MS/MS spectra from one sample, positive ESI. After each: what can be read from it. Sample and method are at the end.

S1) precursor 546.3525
strong (>30%): 184.075 487.276 [C23H45NaO7P+]
medium (5-30%): 104.111 146.981 [C2H5NaO4P+] 341.300 488.283
weak (<5%): 105.108 106.115 125.002 133.088 186.996
Assignment: The ion is C26H54NNaO7P+. Likely class: Glycerophospholipids. Estimated probability 0.98. RT 6.6 min.

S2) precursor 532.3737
strong (>30%): 473.297 [C23H47NaO6P+] 474.296 [C22H46NNaO6P+]
medium (5-30%): 104.108 [C5H14NO+] 146.981 [C2H5NaO4P+] 471.287 532.366
weak (<5%): 475.302
Assignment: [M+Na]+ of C26H56NO6P. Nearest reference: LPC O-18:0; the fit is partial. Branching and the place of the chain on the backbone are not determined. (ether lysophosphatidylcholine). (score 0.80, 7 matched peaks). RT 6.8 min.

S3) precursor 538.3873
strong (>30%): 184.075
medium (5-30%): 104.108 [C5H14NO+] 125.002 185.084 340.320 [C21H42NO2+] 538.394
weak (<5%): 536.410
Assignment: Lipid: LPC 19:0 (C27H56NO7P, [M+H]+). RT 6.9 min.

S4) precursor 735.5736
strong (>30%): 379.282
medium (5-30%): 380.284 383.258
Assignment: The ion is C42H80NaO8+. Likely class: Glycerolipids. Estimated probability 0.95. RT 7.5 min.

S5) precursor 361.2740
strong (>30%): 179.143 [C12H19O+]
medium (5-30%): 95.047 95.085 [C7H11+] 105.072 107.049 [C7H7O+] 107.085 [C8H11+] 111.085 117.071 119.087 121.102 [C9H13+] 131.086 [C10H11+] 133.069 133.102 [C10H13+] 135.081 [C9H11O+] 135.112 137.094 144.093 145.097 161.135 171.121 175.114 177.088 183.122 199.114 199.151 201.163 [C15H21+] 208.078 245.223
Assignment: The ion is C23H37O3+. Estimated probability 0.95. RT 7.5 min.
Candidates for C23H36O3 [M+H]+, with the chance of each: Drostanolone propionate, CCC(=O)OC1CCC2C3CCC4CC(=O)C(C)CC4(C)C3CCC12C, p=0.25 | other, p=0.75

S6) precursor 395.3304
strong (>30%): 157.102 [C12H13+] 169.098 183.118 [C14H15+] 195.122 197.132 [C15H17+] 199.146 209.137 211.148 [C16H19+] 223.148 [C17H19+] 237.162 251.178 [C19H23+] 253.195 [C19H25+] 269.190 [C19H25O+] 377.326
medium (5-30%): 135.118 [C10H15+] 143.089 158.103 159.117 [C12H15+] 185.132 [C14H17+] 187.144 191.189 196.123 202.136 212.149 213.161 225.160 252.186 293.229 [C22H29+]
Assignment: The ion is C28H43O+. Likely class: Steroids and steroid derivatives. Estimated probability 1.00. RT 8.2 min.
Candidates, with the chance of each: Cerevisterol, CC(C)C(C)C=CC(C)C1CCC2C3=CC(O)C4(O)CC(O)CCC4(C)C3CCC21C as [M+H-2H2O]+, p=0.31 | ergosta-5,7,22,24(28)-tetraen-3beta-ol, C=C(C=CC(C)C1CCC2C3=CC=C4CC(O)CCC4(C)C3CCC21C)C(C)C as [M+H]+, p=0.14 | 2beta,3beta,12alpha-trihydroxyergosta-7,22-diene, CC(C)C(C)C=CC(C)C1CCC2C3=CCC4CC(O)C(O)CC4(C)C3CC(O)C21C as [M+H-2H2O]+, p=0.06 | other, p=0.49

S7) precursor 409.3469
strong (>30%): 123.115 157.102 [C12H13+] 169.104 183.118 [C14H15+] 185.134 197.132 [C15H17+] 199.149 [C15H19+] 209.132 [C16H17+] 211.149 [C16H19+] 213.165 [C16H21+] 225.166 [C17H21+] 239.178 [C18H23+] 253.193 [C19H25+] 293.225 [C22H29+] 297.224 [C21H29O+] 391.336 [C29H43+]
medium (5-30%): 109.100 [C8H13+] 131.087 [C10H11+] 145.103 [C11H13+] 159.116 [C12H15+] 171.123 173.135 198.138 212.154 223.151 251.179 [C19H23+] 279.212 [C21H27+] 409.348 [precursor]
Assignment: Best ion formula, uncertain: C29H45O+. Likely class: Steroids and steroid derivatives. Estimated probability 0.81. RT 8.2 min.

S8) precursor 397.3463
strong (>30%): 131.084 [C10H11+] 157.099 183.118 [C14H15+] 185.132 [C14H17+] 197.134 [C15H17+] 211.149 [C16H19+] 225.162 [C17H21+] 239.178 [C18H23+] 253.203 379.339 [C28H43+] 380.343 397.343 [precursor]
medium (5-30%): 107.090 143.087 147.115 159.119 169.100 170.107 171.123 187.147 [C14H19+] 189.133 198.137 199.147 [C15H19+] 200.149 213.162 [C16H21+] 227.188 254.195 309.253
Assignment: The ion is C28H45O+. Likely class: Steroids and steroid derivatives. Estimated probability 0.98. RT 8.3 min.

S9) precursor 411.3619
strong (>30%): 155.087 [C12H11+] 157.101 [C12H13+] 159.117 [C12H15+] 169.104 171.117 [C13H15+] 183.119 185.132 [C14H17+] 187.144 197.133 [C15H17+] 199.146 211.149 [C16H19+] 213.163 [C16H21+] 225.166 [C17H21+] 239.181 [C18H23+] 253.194 [C19H25+] 393.351 [C29H45+]
medium (5-30%): 111.117 [C8H15+] 129.069 [C10H9+] 143.087 [C11H11+] 145.100 [C11H13+] 173.137 198.136 210.143 226.165 313.293 391.331 394.355 411.358 [precursor]
Assignment: The ion is C29H47O+. Likely class: Steroids and steroid derivatives. Estimated probability 0.99. RT 8.6 min.

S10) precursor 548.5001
strong (>30%): 256.262 [C16H34NO+] 274.253 [C19H32N+]
medium (5-30%): 95.087 [C7H11+] 105.069 [C8H9+] 109.101 [C8H13+] 117.068 131.085 [C10H11+] 133.098 136.118 145.100 [C11H13+] 147.119 159.117 [C12H15+] 173.133 [C13H17+] 175.151 187.152 229.197 [C17H25+] 245.226 [C18H29+] 257.228 [C19H29+] 257.268 258.226 275.251 276.274 292.269 352.330
weak (<5%): 161.133 [C12H17+] 231.207 513.486 545.387
Assignment: Ion C35H66NO3+, likely [M+H]+ of C35H65NO3; structure open. Estimated probability 0.94. RT 9.5 min.

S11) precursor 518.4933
strong (>30%): 262.253 [C18H32N+]
medium (5-30%): 250.255 [C17H32N+] 263.257 280.264 [C18H34NO+]
weak (<5%): 256.262 [C16H34NO+]
Assignment: Ion C34H64NO2+, likely [M+H-H2O]+ of C34H65NO3; structure open. Estimated probability 0.96. RT 9.6 min.

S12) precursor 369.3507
strong (>30%): 119.085 [C9H11+] 147.116 [C11H15+] 161.133 [C12H17+] 175.150 [C13H19+]
medium (5-30%): 95.092 105.071 [C8H9+] 107.082 109.101 [C8H13+] 117.068 121.101 [C9H13+] 123.117 [C9H15+] 133.101 [C10H13+] 135.116 [C10H15+] 135.131 146.113 149.128 159.117 [C12H15+] 173.138 176.150 189.162 201.159 207.202 215.177 217.195 [C16H25+] 243.209 [C18H27+] 257.223 259.246 369.351 [precursor]
Assignment: The ion is C27H45+. Likely class: Steroids and steroid derivatives. Estimated probability 1.00. RT 9.6 min.

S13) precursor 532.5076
strong (>30%): 276.267 [C19H34N+] 294.282 [C19H36NO+]
medium (5-30%): 108.083 120.081 [C8H10N+] 133.101 [C10H13+] 152.145 161.134 201.866 208.890 247.232 256.285 259.246 264.281 265.273 277.272 280.268 295.324 316.772 318.790 336.809 341.817 363.790 408.784 453.800 497.339
weak (<5%): 208.210 271.802 334.804
Assignment: The ion is C35H66NO2+. Estimated probability 0.98. RT 9.8 min.

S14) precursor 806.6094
strong (>30%): 806.604 [precursor]
medium (5-30%): 147.117 [C11H15+] 157.986 [CH5NO6P+] 184.074 196.138 276.266 305.186 [C15H30O4P+] 338.270 [C20H36NO3+] 354.331 428.274 469.209 630.590 635.529 667.529 679.310 680.561 722.256 747.498
weak (<5%): 181.085 [C10H13O3+] 377.235 411.053 444.370 450.412 [C32H52N+] 493.373 502.212 518.358 [C27H53NO6P+] 569.379 617.036
Assignment: Level 4: C47H85NO7P+. RT 9.9 min.

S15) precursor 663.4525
strong (>30%): 439.206 [C26H32O4P+] 495.268 [C30H40O4P+] 496.267 551.331 [C34H48O4P+]
medium (5-30%): 383.142 [C22H24O4P+] 384.145 440.210 497.272 552.334 553.334 607.392 [C38H56O4P+] 608.396 663.443
Assignment: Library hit: Tris(2,4-di-tert-butylphenyl)phosphate; C42H63O4P; [M+H]+; CC(C)(C)c1ccc(OP(=O)(Oc2ccc(C(C)(C)C)cc2C(C)(C)C)Oc2ccc(C(C)(C)C)cc2C(C)(C)C)c(C(C)(C)C)c1. Belongs to Organic phosphoric acids and derivatives. RT 10.4 min.

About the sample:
Organism: Oculina patagonica
Mass spectrometer: maXis
Treatment: coral with the two vibrios in separate membranes
Setting: 20 °C
Method: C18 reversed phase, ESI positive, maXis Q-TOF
Material: coral tissue
Data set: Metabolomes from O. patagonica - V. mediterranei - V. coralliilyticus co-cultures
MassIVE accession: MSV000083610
